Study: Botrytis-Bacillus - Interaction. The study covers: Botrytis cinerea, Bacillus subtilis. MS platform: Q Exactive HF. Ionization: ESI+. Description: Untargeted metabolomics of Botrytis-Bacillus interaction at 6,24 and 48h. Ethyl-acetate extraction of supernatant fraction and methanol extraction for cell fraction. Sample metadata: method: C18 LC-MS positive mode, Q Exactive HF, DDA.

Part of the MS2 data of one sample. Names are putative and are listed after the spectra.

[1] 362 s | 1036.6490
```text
72.082 = 959
84.045 = 1220 "C4H6NO+"
86.097 = 10000 "C5H12N+"
102.055 = 1401 "C4H8NO2+"
199.181 = 1775 "C11H23N2O+"
201.123 = 1731 "C9H17N2O3+"
227.175 = 1932 "C12H23N2O2+"
328.186 = 909
370.262 = 1400
441.272 = 1124
```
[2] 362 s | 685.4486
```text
72.081 = 2196 "C4H10N+"
86.097 = 10000 "C5H12N+"
199.181 = 3875 "C11H23N2O+"
201.123 = 2051 "C9H17N2O3+"
215.103 = 568 "C9H15N2O4+"
227.175 = 3516 "C12H23N2O2+"
229.119 = 1015 "C10H17N2O4+"
328.187 = 1083 "C15H26N3O5+"
342.202 = 603
441.271 = 720 "C21H37N4O6+"
```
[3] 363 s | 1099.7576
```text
84.045 = 1951 "C4H6NO+"
86.097 = 10000 "C5H12N+"
102.055 = 3716 "C4H8NO2+"
199.180 = 2820 "C11H23N2O+"
227.175 = 3135 "C12H23N2O2+"
240.232 = 2244 "C15H30NO+"
370.258 = 8423
441.270 = 2078
483.343 = 4797
596.427 = 1918
```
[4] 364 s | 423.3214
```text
70.066 = 1476 "C4H8N+"
98.060 = 1136 "C5H8NO+"
154.123 = 10000 "C9H16NO+"
164.107 = 975 "C10H14NO+"
181.134 = 1216 "C10H17N2O+"
182.190 = 7070 "C12H24N+"
224.251 = 1137
224.272 = 792
363.300 = 9614 "C22H39N2O2+ loss of C2H4O2"
423.317 = 979
```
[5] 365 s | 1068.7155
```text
84.045 = 1727 "C4H6NO+"
86.097 = 10000 "C5H12N+"
102.055 = 3425 "C4H8NO2+"
199.180 = 2888 "C11H23N2O+"
227.175 = 2573 "C12H23N2O2+"
240.232 = 1865
342.264 = 1453 "C19H36NO4+"
370.258 = 6025
455.288 = 1562
483.343 = 3137 "C26H47N2O6+"
```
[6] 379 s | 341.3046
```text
57.034 = 3064 "C3H5O+"
57.071 = 10000 "C4H9+"
69.071 = 1570 "C5H9+"
71.086 = 7622 "C5H11+"
81.070 = 2083 "C6H9+"
83.086 = 1694 "C6H11+"
85.102 = 4353 "C6H13+"
95.086 = 3335 "C7H11+"
109.101 = 1539 "C8H13+"
341.305 = 5562 "precursor"
```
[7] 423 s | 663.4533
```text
57.070 = 1299
224.178 = 1372
289.099 = 1930
345.161 = 2050
383.138 = 1117
439.206 = 2532 "C26H32O4P+"
495.266 = 6230 "C30H40O4P+"
551.328 = 10000 "C34H48O4P+"
607.390 = 4507 "C38H56O4P+ loss of C4H8"
663.452 = 2157 "precursor"
```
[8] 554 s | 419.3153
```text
52.046 = 431
57.071 = 4863 "C4H9+"
62.042 = 538
71.086 = 10000 "C5H11+"
85.102 = 5132 "C6H13+"
138.914 = 441
149.023 = 8389 "C8H5O3+"
193.049 = 519
```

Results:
1 (1036.6490): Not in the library, but it fragments like Surfactin B (CC(C)CCCCCCCCC1CC(=O)NC(CCC(=O)O)C(=O)NC(CC(C)C)C(=O)NC(CC(C)C)C(=O)NC(C(C)C)C(=O)NC(CC(=O)O)C(=O)NC(CC(C)C)C(=O)NC(CC(C)C)C(=O)O1) offset by +13.9793 = +O -H2. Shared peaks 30, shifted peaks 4. Ion C52H90N7O14+, neutral C52H89N7O14. Most simply CH2 oxidized to a carbonyl, position undetermined. Treat the relationship as a lead only.
2 (685.4486): Likely formula C33H60N6O9 ([M+H]+, ion C33H61N6O9+). (p = 0.99)
3 (1099.7576): The ion is C55H103N8O14+. This ion alone may not settle the call. (p = 0.90)
4 (423.3214): Ion formula probably C24H43N2O4+.
5 (1068.7155): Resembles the [M+H]+ spectrum of Surfactin D (CC(C)CCCCCCCCCCC1CC(=O)NC(CCC(=O)O)C(=O)NC(CC(C)C)C(=O)NC(CC(C)C)C(=O)NC(C(C)C)C(=O)NC(CC(=O)O)C(=O)NC(CC(C)C)C(=O)NC(CC(C)C)C(=O)O1, m/z 1050.7061); the precursor differs by +H2O. (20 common, 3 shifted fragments) That gives C54H98N7O14+. The link is tentative.
6 (341.3046): The ion is C21H41O3+. (p = 1.00)
7 (663.4533): C42H63O4P, [M+H]+: Tris(2,4-di-tert-butylphenyl)phosphate or an isomer (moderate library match). CC(C)(C)c1ccc(OP(=O)(Oc2ccc(C(C)(C)C)cc2C(C)(C)C)Oc2ccc(C(C)(C)C)cc2C(C)(C)C)c(C(C)(C)C)c1
8 (419.3153): The ion is C26H43O4+.
